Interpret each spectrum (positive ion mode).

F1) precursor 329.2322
1) 79.055 / 72 <C6H7+>
2) 81.070 / 100 <C6H9+>
3) 83.051 / 32 <C5H7O+>
4) 83.085 / 24 <C6H11+>
5) 85.028 / 36 <C4H5O2+>
6) 91.055 / 68 <C7H7+>
7) 93.071 / 50 <C7H9+>
8) 95.049 / 16 <C6H7O+>
9) 95.086 / 38 <C7H11+>
10) 97.100 / 20 <C7H13+>
11) 105.044 / 23
12) 105.068 / 17
13) 107.052 / 17
14) 107.086 / 30 <C8H11+>
15) 109.102 / 40 <C8H13+>
16) 117.072 / 24
17) 119.082 / 10
18) 121.101 / 16 <C9H13+>
19) 125.095 / 11 <C8H13O+>
20) 129.068 / 23
21) 131.086 / 16 <C10H11+>
22) 142.075 / 18
23) 143.086 / 12 <C11H11+>
24) 145.066 / 16 <C10H9O+>
25) 145.099 / 12
26) 159.102 / 13 <C8H15O3+>
27) 161.095 / 12 <C11H13O+>
28) 177.126 / 13 <C12H17O+>
29) 183.115 / 10
30) 185.096 / 11
31) 189.111 / 11 <C9H17O4+>
32) 209.122 / 11
33) 277.219 / 25
34) 293.215 / 19
35) 294.212 / 10
36) 295.228 / 18
Result: The ion is C18H33O5+. Estimated probability 0.99. RT 3.1 min.

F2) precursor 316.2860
1) 79.054 / 31 <C6H7+>
2) 81.070 / 100 <C6H9+>
3) 83.047 / 10
4) 83.084 / 14 <C6H11+>
5) 85.062 / 9
6) 91.053 / 34 <C7H7+>
7) 93.068 / 20
8) 95.052 / 8
9) 95.086 / 81 <C7H11+>
10) 105.044 / 25
11) 106.051 / 6
12) 106.073 / 7
13) 107.084 / 12
14) 109.066 / 8 <C7H9O+>
15) 109.102 / 19 <C8H13+>
16) 110.106 / 9
17) 113.060 / 8 <C6H9O2+>
18) 113.097 / 8 <C7H13O+>
19) 117.071 / 10 <C9H9+>
20) 119.084 / 15
21) 123.118 / 8 <C9H15+>
22) 129.071 / 11
23) 131.084 / 16 <C10H11+>
24) 133.102 / 10 <C10H13+>
25) 145.067 / 11
26) 155.084 / 13
27) 161.134 / 7 <C12H17+>
28) 169.104 / 6
29) 201.129 / 7
30) 221.187 / 7
31) 231.139 / 7
32) 253.254 / 10 <C17H33O+ (loss of CH5NO2)>
33) 263.235 / 11 <C18H31O+ (loss of 2 H2O + NH3)>
34) 279.233 / 18
35) 281.250 / 8 <C18H33O2+ (loss of H2O + NH3)>
36) 299.257 / 7 <C18H35O3+ (loss of NH3)>
Result: The ion is C18H38NO3+. Estimated probability 0.99. RT 3.2 min.

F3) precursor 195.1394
1) 79.055 / 100 <C6H7+>
2) 80.056 / 12
3) 81.070 / 50 <C6H9+>
4) 83.049 / 23 <C5H7O+>
5) 85.062 / 13
6) 91.054 / 52 <C7H7+>
7) 93.070 / 37 <C7H9+>
8) 94.076 / 14
9) 95.051 / 9
10) 98.090 / 14
11) 99.043 / 7 <C5H7O2+ (loss of C7H12)>
12) 105.047 / 30
13) 105.071 / 9 <C8H9+ (loss of C4H10O2)>
14) 107.053 / 12
15) 107.086 / 24 <C8H11+ (loss of C4H8O2)>
16) 115.057 / 16
17) 117.074 / 14
18) 119.045 / 17
19) 120.975 / 12
20) 121.029 / 11
21) 121.068 / 8
22) 135.121 / 9
23) 136.124 / 4
24) 147.115 / 9
25) 150.062 / 17
26) 153.989 / 6
27) 157.022 / 15
28) 159.118 / 8 <C12H15+ (loss of 2 H2O)>
29) 166.058 / 14
30) 167.056 / 6
31) 176.153 / 11
32) 195.140 / 34 <precursor>
Result: The ion is C12H19O2+. Estimated probability 0.99. RT 3.2 min.
Possible structures for C12H18O2 [M+H]+ (probability): Sedanolide, CCCCC1OC(=O)C2=CCCCC21, p=0.33; not listed, p=0.67

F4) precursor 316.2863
1) 79.056 / 25
2) 81.070 / 100 <C6H9+>
3) 82.075 / 24
4) 83.084 / 31 <C6H11+>
5) 87.044 / 10 <C4H7O2+>
6) 91.055 / 60 <C7H7+>
7) 93.068 / 16 <C7H9+>
8) 95.048 / 13 <C6H7O+>
9) 95.087 / 73 <C7H11+>
10) 97.068 / 19
11) 97.100 / 9 <C7H13+>
12) 98.102 / 15
13) 105.070 / 56 <C8H9+>
14) 107.085 / 13 <C8H11+>
15) 109.100 / 16 <C8H13+>
16) 115.055 / 10
17) 116.065 / 9
18) 117.070 / 14 <C9H9+>
19) 119.086 / 19 <C9H11+>
20) 121.100 / 12 <C9H13+>
21) 129.071 / 18
22) 131.085 / 14 <C10H11+>
23) 133.060 / 11
24) 133.104 / 18
25) 135.080 / 13 <C9H11O+>
26) 141.069 / 10
27) 145.105 / 11
28) 147.077 / 11
29) 187.111 / 12
30) 199.113 / 10
31) 215.146 / 11
32) 225.042 / 11
33) 263.239 / 16 <C18H31O+ (loss of 2 H2O + NH3)>
34) 273.193 / 9
35) 280.267 / 12
36) 298.278 / 24
Result: The ion is C18H38NO3+. Estimated probability 0.99. RT 3.1 min.

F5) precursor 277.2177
1) 79.054 / 100 <C6H7+>
2) 81.071 / 34 <C6H9+>
3) 82.072 / 9
4) 83.052 / 10
5) 91.055 / 63 <C7H7+>
6) 92.057 / 19
7) 93.070 / 36 <C7H9+>
8) 95.049 / 26 <C6H7O+>
9) 95.085 / 31 <C7H11+>
10) 99.081 / 7 <C6H11O+>
11) 105.046 / 23
12) 105.071 / 47 <C8H9+>
13) 107.086 / 13 <C8H11+>
14) 116.060 / 14
15) 117.071 / 20 <C9H9+>
16) 119.086 / 21 <C9H11+>
17) 121.067 / 14
18) 121.098 / 8
19) 123.076 / 9
20) 123.116 / 7 <C9H15+>
21) 129.067 / 11
22) 131.087 / 12 <C10H11+>
23) 133.101 / 24 <C10H13+>
24) 134.108 / 7
25) 142.073 / 9
26) 145.105 / 15
27) 147.117 / 17 <C11H15+>
28) 160.122 / 8
29) 163.111 / 17 <C11H15O+>
30) 166.084 / 7
31) 178.167 / 7
32) 181.016 / 7
33) 187.151 / 7
34) 222.157 / 9
35) 259.209 / 20
36) 277.218 / 49 <precursor>
Result: The ion is C18H29O2+. Estimated probability 1.00. Co-elutes with F1, which gives this ion as a fragment: possibly formed in the source. RT 3.1 min.

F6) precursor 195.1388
1) 79.056 / 75 <C6H7+>
2) 81.035 / 14 <C5H5O+>
3) 81.071 / 100 <C6H9+>
4) 83.049 / 17 <C5H7O+>
5) 91.054 / 65 <C7H7+>
6) 93.071 / 52 <C7H9+>
7) 94.077 / 18
8) 95.048 / 40 <C6H7O+>
9) 95.086 / 16 <C7H11+>
10) 97.064 / 6 <C6H9O+ (loss of C6H10O)>
11) 105.046 / 34
12) 105.070 / 22 <C8H9+ (loss of C4H10O2)>
13) 106.045 / 9
14) 106.072 / 8
15) 107.049 / 22 <C7H7O+ (loss of C5H12O)>
16) 107.084 / 22 <C8H11+ (loss of C4H8O2)>
17) 108.088 / 13
18) 115.053 / 9 <C9H7+ (loss of C3H12O2)>
19) 119.083 / 22
20) 121.061 / 6
21) 121.101 / 8 <C9H13+ (loss of C3H6O2)>
22) 125.098 / 7
23) 127.042 / 7
24) 131.084 / 14
25) 135.080 / 7 <C9H11O+ (loss of C3H8O)>
26) 135.115 / 19
27) 137.057 / 8
28) 143.009 / 9
29) 144.987 / 6
30) 149.134 / 14 <C11H17+ (loss of CH2O2)>
31) 155.052 / 7
32) 159.114 / 20
33) 161.137 / 8
34) 177.060 / 7
35) 193.044 / 8
36) 195.137 / 25 <precursor>
Result: The ion is C12H19O2+. Estimated probability 1.00. RT 3.2 min.

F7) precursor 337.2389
1) 79.054 / 68 <C6H7+>
2) 80.056 / 9
3) 81.033 / 44 <C5H5O+>
4) 81.069 / 25 <C6H9+>
5) 85.028 / 10 <C4H5O2+>
6) 91.054 / 54 <C7H7+>
7) 92.059 / 17
8) 93.068 / 51 <C7H9+>
9) 95.050 / 25 <C6H7O+>
10) 95.087 / 19 <C7H11+>
11) 103.055 / 9 <C8H7+>
12) 105.045 / 17
13) 105.071 / 43 <C8H9+>
14) 107.050 / 18 <C7H7O+>
15) 109.063 / 11 <C7H9O+>
16) 113.060 / 9
17) 117.069 / 25 <C9H9+>
18) 119.086 / 17 <C9H11+>
19) 121.065 / 28 <C8H9O+>
20) 121.099 / 9
21) 123.080 / 9 <C8H11O+>
22) 128.061 / 12
23) 129.070 / 21 <C10H9+>
24) 130.073 / 9
25) 131.088 / 15
26) 132.059 / 8
27) 143.085 / 9 <C11H11+>
28) 145.066 / 9 <C10H9O+>
29) 145.103 / 18 <C11H13+>
30) 147.084 / 10
31) 161.095 / 9 <C11H13O+>
32) 177.125 / 9
33) 317.218 / 12
34) 318.210 / 9
35) 335.221 / 100
36) 337.236 / 15 <precursor>
Result: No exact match. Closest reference: 15-keto Prostaglandin E1, CCCCCC(=O)C=CC1C(O)CC(=O)C1CCCCCCC(=O)O ([M+H-H2O]+ 335.2217), shifted by +2.0157 (+H2). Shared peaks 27, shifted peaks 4. That gives C20H33O4+. The scaffold is a hypothesis. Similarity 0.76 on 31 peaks. RT 3.1 min.

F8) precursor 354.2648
1) 79.055 / 34 <C6H7+>
2) 80.050 / 13 <C5H6N+>
3) 81.070 / 34 <C6H9+>
4) 82.065 / 12 <C5H8N+>
5) 83.086 / 17 <C6H11+>
6) 91.055 / 38 <C7H7+>
7) 93.070 / 25 <C7H9+>
8) 94.068 / 8
9) 95.049 / 12 <C6H7O+>
10) 95.085 / 13 <C7H11+>
11) 96.082 / 7 <C6H10N+>
12) 97.101 / 8 <C7H13+>
13) 105.045 / 14
14) 105.070 / 20 <C8H9+>
15) 107.085 / 16 <C8H11+>
16) 108.082 / 10 <C7H10N+>
17) 109.065 / 6 <C7H9O+>
18) 109.100 / 8 <C8H13+>
19) 117.070 / 11 <C9H9+>
20) 119.084 / 8 <C9H11+>
21) 121.099 / 6
22) 122.096 / 11 <C8H12N+>
23) 131.086 / 6 <C10H11+>
24) 149.098 / 6
25) 150.129 / 11 <C10H16N+>
26) 161.132 / 6 <C12H17+>
27) 164.144 / 6 <C11H18N+>
28) 222.150 / 7 <C13H20NO2+>
29) 248.241 / 8
30) 274.217 / 11 <C18H28NO+ (loss of C2H8O3)>
31) 276.234 / 29 <C18H30NO+ (loss of C2H6O3)>
32) 277.235 / 10
33) 292.227 / 12 <C18H30NO2+ (loss of C2H6O2)>
34) 294.243 / 100 <C18H32NO2+ (loss of C2H4O2)>
35) 295.251 / 17
36) 354.266 / 13 <precursor>
Result: The ion is C20H36NO4+. Estimated probability 1.00. RT 3.1 min.

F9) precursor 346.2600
1) 79.055 / 65 <C6H7+>
2) 81.033 / 50 <C5H5O+>
3) 81.069 / 35 <C6H9+>
4) 83.087 / 20 <C6H11+>
5) 91.054 / 100 <C7H7+>
6) 92.061 / 20
7) 93.037 / 15
8) 93.070 / 25 <C7H9+>
9) 94.072 / 27
10) 95.050 / 42 <C6H7O+>
11) 95.086 / 70 <C7H11+>
12) 101.060 / 20 <C5H9O2+>
13) 105.043 / 48
14) 105.069 / 65 <C8H9+>
15) 107.051 / 41
16) 107.078 / 17
17) 109.101 / 34 <C8H13+>
18) 117.070 / 30 <C9H9+>
19) 119.084 / 30 <C9H11+>
20) 121.063 / 42
21) 123.054 / 21
22) 128.062 / 21
23) 129.069 / 50 <C10H9+>
24) 130.073 / 19
25) 131.085 / 20 <C10H11+>
26) 133.101 / 26 <C10H13+>
27) 140.117 / 16
28) 144.087 / 26
29) 157.103 / 35
30) 163.076 / 23 <C10H11O2+>
31) 167.091 / 16 <C6H15O5+>
32) 171.075 / 15
33) 183.118 / 19 <C14H15+>
34) 293.215 / 21
35) 315.200 / 27
36) 329.214 / 17
Result: The ion is C18H36NO5+. Another ion of the same compound would help confirm this. Estimated probability 0.93. RT 3.1 min.

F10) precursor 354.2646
1) 79.054 / 53 <C6H7+>
2) 80.051 / 10
3) 81.034 / 13 <C5H5O+>
4) 81.071 / 44 <C6H9+>
5) 82.066 / 21 <C5H8N+>
6) 83.049 / 12 <C5H7O+>
7) 83.084 / 11 <C6H11+>
8) 91.054 / 20 <C7H7+>
9) 93.070 / 33 <C7H9+>
10) 94.065 / 11 <C6H8N+>
11) 95.050 / 16 <C6H7O+>
12) 95.086 / 15 <C7H11+>
13) 96.082 / 10 <C6H10N+>
14) 97.065 / 8 <C6H9O+>
15) 105.045 / 8
16) 105.071 / 22 <C8H9+>
17) 107.049 / 9 <C7H7O+>
18) 107.086 / 17 <C8H11+>
19) 108.080 / 11 <C7H10N+>
20) 109.065 / 8 <C7H9O+>
21) 110.096 / 7 <C7H12N+>
22) 117.070 / 12 <C9H9+>
23) 124.112 / 8 <C8H14N+>
24) 129.069 / 10 <C10H9+>
25) 131.086 / 11 <C10H11+>
26) 135.118 / 10 <C10H15+>
27) 150.127 / 11 <C10H16N+>
28) 152.147 / 12
29) 210.152 / 9
30) 274.217 / 12 <C18H28NO+ (loss of C2H8O3)>
31) 276.233 / 36 <C18H30NO+ (loss of C2H6O3)>
32) 277.220 / 10
33) 292.228 / 14 <C18H30NO2+ (loss of C2H6O2)>
34) 294.245 / 100 <C18H32NO2+ (loss of C2H4O2)>
35) 295.245 / 18
36) 354.265 / 27 <precursor>
Result: The ion is C20H36NO4+. Estimated probability 1.00. RT 3.1 min.

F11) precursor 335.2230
1) 79.055 / 100 <C6H7+>
2) 81.034 / 28 <C5H5O+>
3) 81.070 / 45 <C6H9+>
4) 85.065 / 14 <C5H9O+>
5) 91.055 / 78 <C7H7+>
6) 93.071 / 55 <C7H9+>
7) 95.051 / 42 <C6H7O+>
8) 95.089 / 19
9) 97.064 / 18 <C6H9O+>
10) 105.044 / 65
11) 105.071 / 94 <C8H9+>
12) 106.070 / 15
13) 107.049 / 51 <C7H7O+>
14) 109.100 / 10 <C8H13+>
15) 115.055 / 13 <C9H7+>
16) 117.071 / 42 <C9H9+>
17) 119.059 / 12
18) 119.086 / 28 <C9H11+>
19) 121.065 / 21 <C8H9O+>
20) 121.102 / 12 <C9H13+>
21) 128.060 / 10
22) 129.070 / 25 <C10H9+>
23) 131.086 / 27 <C10H11+>
24) 133.101 / 17 <C10H13+>
25) 143.085 / 24 <C11H11+>
26) 145.066 / 28 <C10H9O+>
27) 145.106 / 19
28) 147.082 / 10
29) 155.085 / 12 <C12H11+>
30) 159.081 / 10 <C11H11O+>
31) 161.097 / 13 <C11H13O+>
32) 171.119 / 11
33) 189.128 / 17 <C13H17O+>
34) 191.145 / 10
35) 319.229 / 17
36) 333.204 / 10
Result: The ion is C20H31O4+. Estimated probability 1.00. RT 3.1 min.

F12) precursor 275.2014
1) 79.055 / 100 <C6H7+>
2) 80.059 / 10
3) 81.070 / 34 <C6H9+>
4) 82.072 / 8
5) 83.051 / 10
6) 91.057 / 8
7) 93.072 / 44
8) 95.022 / 11
9) 95.086 / 31 <C7H11+>
10) 104.111 / 8
11) 105.047 / 15
12) 105.071 / 66 <C8H9+>
13) 106.072 / 8
14) 106.961 / 9
15) 107.048 / 24 <C7H7O+>
16) 107.085 / 13 <C8H11+>
17) 117.068 / 20
18) 119.089 / 38
19) 128.057 / 9
20) 129.071 / 14 <C10H9+>
21) 131.086 / 24 <C10H11+>
22) 132.053 / 9
23) 133.102 / 15 <C10H13+>
24) 141.070 / 11 <C11H9+>
25) 143.079 / 9
26) 155.067 / 10
27) 157.104 / 13
28) 159.114 / 14
29) 162.136 / 8
30) 163.117 / 16
31) 178.006 / 9
32) 183.124 / 11
33) 191.111 / 8
34) 192.150 / 8
35) 220.143 / 8
36) 275.202 / 14 <precursor>
Result: The ion is C18H27O2+. Estimated probability 1.00. RT 3.1 min.
Possible structures for C18H26O2 [M+H]+ (probability): Nandrolone, CC12CCC3C4CCC(=O)C=C4CCC3C1CCC2O, p=0.10; (5alpha)-Estrane-3,17-dione, CC12CCC3C4CCC(=O)CC4CCC3C1CCC2=O, p=0.04; not listed, p=0.86

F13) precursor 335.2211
1) 78.047 / 9
2) 79.054 / 46 <C6H7+>
3) 80.058 / 12
4) 81.070 / 80 <C6H9+>
5) 83.049 / 30 <C5H7O+>
6) 91.054 / 100 <C7H7+>
7) 93.071 / 36 <C7H9+>
8) 95.049 / 21 <C6H7O+>
9) 95.085 / 30 <C7H11+>
10) 103.055 / 11 <C8H7+>
11) 105.044 / 40
12) 105.069 / 55 <C8H9+>
13) 107.050 / 63 <C7H7O+>
14) 108.052 / 13
15) 115.052 / 22
16) 117.070 / 38 <C9H9+>
17) 119.084 / 49 <C9H11+>
18) 121.065 / 14 <C8H9O+>
19) 128.062 / 28
20) 129.070 / 31 <C10H9+>
21) 131.052 / 11
22) 131.087 / 16
23) 133.064 / 21 <C9H9O+>
24) 133.101 / 20 <C10H13+>
25) 139.076 / 9 <C8H11O2+>
26) 141.069 / 10 <C11H9+>
27) 143.087 / 12 <C11H11+>
28) 144.089 / 11
29) 145.066 / 20 <C10H9O+>
30) 145.102 / 12 <C11H13+>
31) 147.081 / 13 <C10H11O+>
32) 155.059 / 9
33) 161.098 / 13
34) 171.081 / 14 <C12H11O+>
35) 189.128 / 9 <C13H17O+>
36) 317.210 / 19 <C20H29O3+ (loss of H2O)>
Result: The ion is C20H31O4+. Estimated probability 1.00. RT 3.0 min.

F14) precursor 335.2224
1) 79.055 / 100 <C6H7+>
2) 81.034 / 50 <C5H5O+>
3) 81.070 / 73 <C6H9+>
4) 91.055 / 71 <C7H7+>
5) 93.069 / 53 <C7H9+>
6) 95.050 / 31 <C6H7O+>
7) 95.086 / 26 <C7H11+>
8) 103.053 / 13 <C8H7+>
9) 105.044 / 45
10) 105.070 / 41 <C8H9+>
11) 106.074 / 19
12) 107.049 / 44 <C7H7O+>
13) 107.087 / 13 <C8H11+>
14) 109.065 / 13 <C7H9O+>
15) 115.056 / 20 <C9H7+>
16) 117.071 / 25 <C9H9+>
17) 119.087 / 51 <C9H11+>
18) 121.065 / 38 <C8H9O+>
19) 121.100 / 22 <C9H13+>
20) 128.063 / 30
21) 129.070 / 36 <C10H9+>
22) 130.080 / 14
23) 132.055 / 17
24) 133.067 / 17
25) 133.100 / 16 <C10H13+>
26) 135.082 / 14
27) 139.111 / 13 <C9H15O+>
28) 143.086 / 17 <C11H11+>
29) 145.063 / 12
30) 145.102 / 25 <C11H13+>
31) 147.081 / 19 <C10H11O+>
32) 155.086 / 18 <C12H11+>
33) 171.080 / 13 <C12H11O+>
34) 173.095 / 19 <C12H13O+>
35) 173.134 / 22 <C13H17+>
36) 187.112 / 12 <C13H15O+>
Result: The ion is C20H31O4+. Estimated probability 1.00. RT 3.1 min.

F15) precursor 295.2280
1) 77.039 / 11 <C6H5+>
2) 79.055 / 73 <C6H7+>
3) 81.034 / 28 <C5H5O+>
4) 81.070 / 100 <C6H9+>
5) 82.074 / 7
6) 83.050 / 26 <C5H7O+>
7) 83.086 / 29 <C6H11+>
8) 91.054 / 58 <C7H7+>
9) 93.070 / 59 <C7H9+>
10) 95.050 / 28 <C6H7O+>
11) 95.086 / 32 <C7H11+>
12) 97.064 / 11 <C6H9O+>
13) 97.102 / 16 <C7H13+>
14) 105.045 / 23
15) 105.070 / 33 <C8H9+>
16) 107.086 / 25 <C8H11+>
17) 109.066 / 9 <C7H9O+>
18) 109.102 / 19 <C8H13+>
19) 117.071 / 9 <C9H9+>
20) 119.086 / 21 <C9H11+>
21) 121.101 / 12 <C9H13+>
22) 125.098 / 11 <C8H13O+>
23) 129.070 / 8 <C10H9+>
24) 131.086 / 6 <C10H11+>
25) 133.101 / 8 <C10H13+>
26) 135.118 / 12 <C10H15+>
27) 137.097 / 6 <C9H13O+>
28) 147.118 / 10 <C11H15+>
29) 151.112 / 33 <C10H15O+>
30) 163.113 / 15 <C11H15O+>
31) 165.127 / 9 <C11H17O+>
32) 179.143 / 7 <C12H19O+>
33) 259.207 / 7 <C18H27O+ (loss of 2 H2O)>
34) 277.218 / 49 <C18H29O2+ (loss of H2O)>
35) 278.220 / 10
36) 295.228 / 13 <precursor>
Result: Ion formula probably C18H31O3+. Estimated probability 0.80. RT 3.2 min.

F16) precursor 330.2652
1) 79.054 / 100 <C6H7+>
2) 81.034 / 24 <C5H5O+>
3) 81.070 / 70 <C6H9+>
4) 83.049 / 23 <C5H7O+>
5) 83.087 / 52 <C6H11+>
6) 85.065 / 11 <C5H9O+>
7) 91.053 / 32 <C7H7+>
8) 93.070 / 34 <C7H9+>
9) 95.050 / 13 <C6H7O+>
10) 95.087 / 36 <C7H11+>
11) 97.066 / 14 <C6H9O+>
12) 97.102 / 37 <C7H13+>
13) 99.080 / 7 <C6H11O+>
14) 105.045 / 26
15) 105.072 / 27
16) 107.086 / 21 <C8H11+>
17) 109.101 / 17 <C8H13+>
18) 117.072 / 16
19) 119.067 / 10
20) 119.085 / 10 <C9H11+>
21) 121.102 / 13 <C9H13+>
22) 123.051 / 7
23) 125.098 / 28
24) 133.099 / 18
25) 135.081 / 11 <C9H11O+>
26) 135.116 / 9 <C10H15+>
27) 151.113 / 10 <C10H15O+>
28) 157.100 / 7 <C12H13+>
29) 161.137 / 11
30) 171.102 / 32 <C9H15O3+>
31) 179.144 / 13 <C12H19O+>
32) 189.109 / 8
33) 211.135 / 8
34) 277.217 / 33 <C18H29O2+ (loss of 2 H2O + NH3)>
35) 293.214 / 7
36) 295.226 / 12 <C18H31O3+ (loss of H2O + NH3)>
Result: Ion C18H36NO4+, likely [M+NH4]+ of C18H32O4; structure open. Estimated probability 0.96. RT 3.1 min.

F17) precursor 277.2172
1) 77.039 / 8 <C6H5+>
2) 79.055 / 99 <C6H7+>
3) 80.062 / 11
4) 81.034 / 21 <C5H5O+>
5) 81.070 / 73 <C6H9+>
6) 91.054 / 100 <C7H7+>
7) 93.070 / 71 <C7H9+>
8) 95.049 / 20 <C6H7O+>
9) 95.086 / 34 <C7H11+>
10) 103.051 / 8
11) 105.044 / 43
12) 105.070 / 52 <C8H9+>
13) 106.074 / 7
14) 107.087 / 17 <C8H11+>
15) 109.101 / 7 <C8H13+>
16) 117.072 / 26
17) 119.085 / 28 <C9H11+>
18) 121.101 / 17 <C9H13+>
19) 123.118 / 7 <C9H15+>
20) 127.118 / 6
21) 129.069 / 13 <C10H9+>
22) 130.076 / 8
23) 131.088 / 6
24) 135.079 / 10
25) 135.119 / 10
26) 141.123 / 6
27) 145.101 / 11 <C11H13+>
28) 151.112 / 19 <C10H15O+>
29) 155.084 / 6
30) 159.086 / 6
31) 163.112 / 11 <C11H15O+>
32) 191.113 / 5
33) 199.149 / 6 <C15H19+ (loss of C3H10O2)>
34) 231.210 / 6 <C17H27+ (loss of CH2O2)>
35) 275.202 / 8
36) 277.219 / 31 <precursor>
Result: The ion is C18H29O2+. Estimated probability 1.00. RT 3.2 min.

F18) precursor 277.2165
1) 77.037 / 12 <C6H5+>
2) 79.054 / 100 <C6H7+>
3) 81.033 / 18 <C5H5O+>
4) 81.070 / 74 <C6H9+>
5) 91.055 / 57 <C7H7+>
6) 93.070 / 73 <C7H9+>
7) 95.049 / 36 <C6H7O+>
8) 95.087 / 19 <C7H11+>
9) 97.065 / 6 <C6H9O+>
10) 99.081 / 7 <C6H11O+>
11) 105.044 / 35
12) 105.069 / 31 <C8H9+>
13) 107.049 / 11
14) 107.087 / 26 <C8H11+>
15) 108.087 / 6
16) 109.063 / 11 <C7H9O+>
17) 109.103 / 16
18) 115.055 / 6 <C9H7+>
19) 117.071 / 15 <C9H9+>
20) 119.059 / 10
21) 119.084 / 21
22) 121.065 / 7 <C8H9O+>
23) 121.103 / 21 <C9H13+>
24) 128.059 / 9
25) 129.070 / 7 <C10H9+>
26) 131.085 / 8 <C10H11+>
27) 133.100 / 14 <C10H13+>
28) 135.121 / 10
29) 143.091 / 7
30) 145.104 / 11
31) 147.114 / 9
32) 151.109 / 10
33) 160.121 / 6
34) 173.134 / 10 <C13H17+>
35) 175.111 / 6 <C12H15O+>
36) 277.218 / 28 <precursor>
Result: The ion is C18H29O2+. Estimated probability 1.00. Possibly an in-source product of F15. RT 3.2 min.

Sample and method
Species: Mus musculus
Instrument: maXis
Sample: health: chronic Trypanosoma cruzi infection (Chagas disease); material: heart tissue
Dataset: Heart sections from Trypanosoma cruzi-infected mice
